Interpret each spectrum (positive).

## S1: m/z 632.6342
strong (>30%): 632.6337 [precursor] 264.2677 [C18H34N+]
medium (5-30%): 614.6212 [C42H80NO+ (H2O lost)] 282.2776 [C18H36NO+] 278.2840 [C19H36N+] 265.2718
weak (<5%): 615.6282 602.6205 368.3869 292.2967 266.2836 252.2666 [C17H34N+] 250.2531 81.0717 60.0445 [C2H6NO+]
Interpretation: Fragments are those of a ceramide. Mass fits Cer 18:1;O2/24:0, C42H83NO3, as [M+H-H2O]+. Double-bond positions are not determined. It comes off at 2238 s.

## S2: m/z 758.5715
strong (>30%): 758.5668 [precursor] 184.0724 [C5H15NO4P+]
weak (<5%): 185.0741 60.0804 46.0648
Interpretation: Lipid: PC 34:2 (C42H80NO8P, [M+H]+). Only the total of carbons and double bonds is known. It comes off at 2223 s.

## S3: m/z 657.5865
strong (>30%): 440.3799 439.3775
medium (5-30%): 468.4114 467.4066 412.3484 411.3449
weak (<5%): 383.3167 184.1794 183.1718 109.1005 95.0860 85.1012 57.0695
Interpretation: Unknown. It comes off at 2266 s.

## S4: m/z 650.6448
strong (>30%): 632.6325 [C42H82NO2+ (H2O lost)] 278.2827 [C19H36N+] 264.2674 [C18H34N+]
medium (5-30%): 633.6366 614.6219 [C42H80NO+ (2 H2O lost)] 282.2784 [C18H36NO+]
weak (<5%): 615.6267 602.6211 [C41H80NO+ (CH4O2 lost)] 296.2934 [C19H38NO+] 279.2864 265.2713 252.2667
Interpretation: [M+H]+ of Cer 42:1;O2, C42H83NO3 (rule-based lipid annotation). Sum composition; the individual chains are not resolved. It comes off at 2231 s.

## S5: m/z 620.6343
strong (>30%): 620.6321 [precursor] 602.6224 [C41H80NO+ (H2O lost)] 266.2833 [C18H36N+]
medium (5-30%): 603.6234 354.3717 [C23H48NO+] 284.2938 [C18H38NO+] 44.0497
weak (<5%): 355.3723 267.2843 109.1002 [C8H13+] 83.0860
Interpretation: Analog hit: Cer 40:1;O2 | [M+H]+ | delta -1.9793 | +CH2 -O. Ion C41H82NO2+, neutral C41H81NO2. The formula is firmer than the structure. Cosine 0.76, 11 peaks. It comes off at 2242 s.

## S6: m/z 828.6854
strong (>30%): 828.6846 [precursor] 184.0723 [C5H15NO4P+]
medium (5-30%): 185.0761
weak (<5%): 769.4767
Interpretation: Lipid: PC O-40:2 (C48H94NO7P, [M+H]+). It comes off at 2226 s.

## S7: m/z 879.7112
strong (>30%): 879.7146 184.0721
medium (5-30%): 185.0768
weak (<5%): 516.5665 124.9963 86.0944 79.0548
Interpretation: Not annotated. It comes off at 2213 s.

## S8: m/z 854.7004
strong (>30%): 854.6984 [precursor] 184.0724 [C5H15NO4P+]
weak (<5%): 86.0957 [C5H12N+]
Interpretation: Level 3: PC O-42:3 | C50H96NO7P | [M+H]+. It comes off at 2257 s.

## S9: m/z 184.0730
strong (>30%): 184.0717 [precursor] 124.9996 [C2H6O4P+ (C3H9N lost)] 98.9844 [H4O4P+ (C5H11N lost)] 86.0963 [C5H12N+ (H3PO4 lost)] 45.0339 [C2H5O+ (C3H10NO3P lost)]
medium (5-30%): 166.0618 [C5H13NO3P+ (H2O lost)] 104.1042 98.9449 94.9770 55.9342
weak (<5%): 138.9652 51.9379
Interpretation: Ion formula probably C5H15NO4P+. Likely class: Organonitrogen compounds. May be an in-source fragment. It comes off at 2219 s.

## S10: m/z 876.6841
strong (>30%): 876.6822 [precursor] 184.0727 [C5H15NO4P+]
weak (<5%): 603.5198 602.5099 577.5099
Interpretation: Lipid: PC O-44:6 (C52H94NO7P, [M+H]+). Only the total of carbons and double bonds is known. It comes off at 2214 s.

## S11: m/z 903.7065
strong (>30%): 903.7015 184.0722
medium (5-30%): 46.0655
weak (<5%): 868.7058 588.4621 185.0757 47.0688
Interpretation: Unassigned. It comes off at 2230 s.

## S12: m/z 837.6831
strong (>30%): 837.6812 [precursor]
medium (5-30%): 778.6069 [C44H86NNaO6P+ (C3H9N lost)]
weak (<5%): 779.6108 654.6133 146.9799 86.0965 [C5H12N+] 46.0661
Interpretation: Likely formula C47H95N2O6P ([M+Na]+, ion C47H95N2NaO6P+). Likely class: Sphingolipids. It comes off at 2234 s.

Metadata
Organism: Homo sapiens
Acquired on: 6545 Q-TOF LC/MS
Study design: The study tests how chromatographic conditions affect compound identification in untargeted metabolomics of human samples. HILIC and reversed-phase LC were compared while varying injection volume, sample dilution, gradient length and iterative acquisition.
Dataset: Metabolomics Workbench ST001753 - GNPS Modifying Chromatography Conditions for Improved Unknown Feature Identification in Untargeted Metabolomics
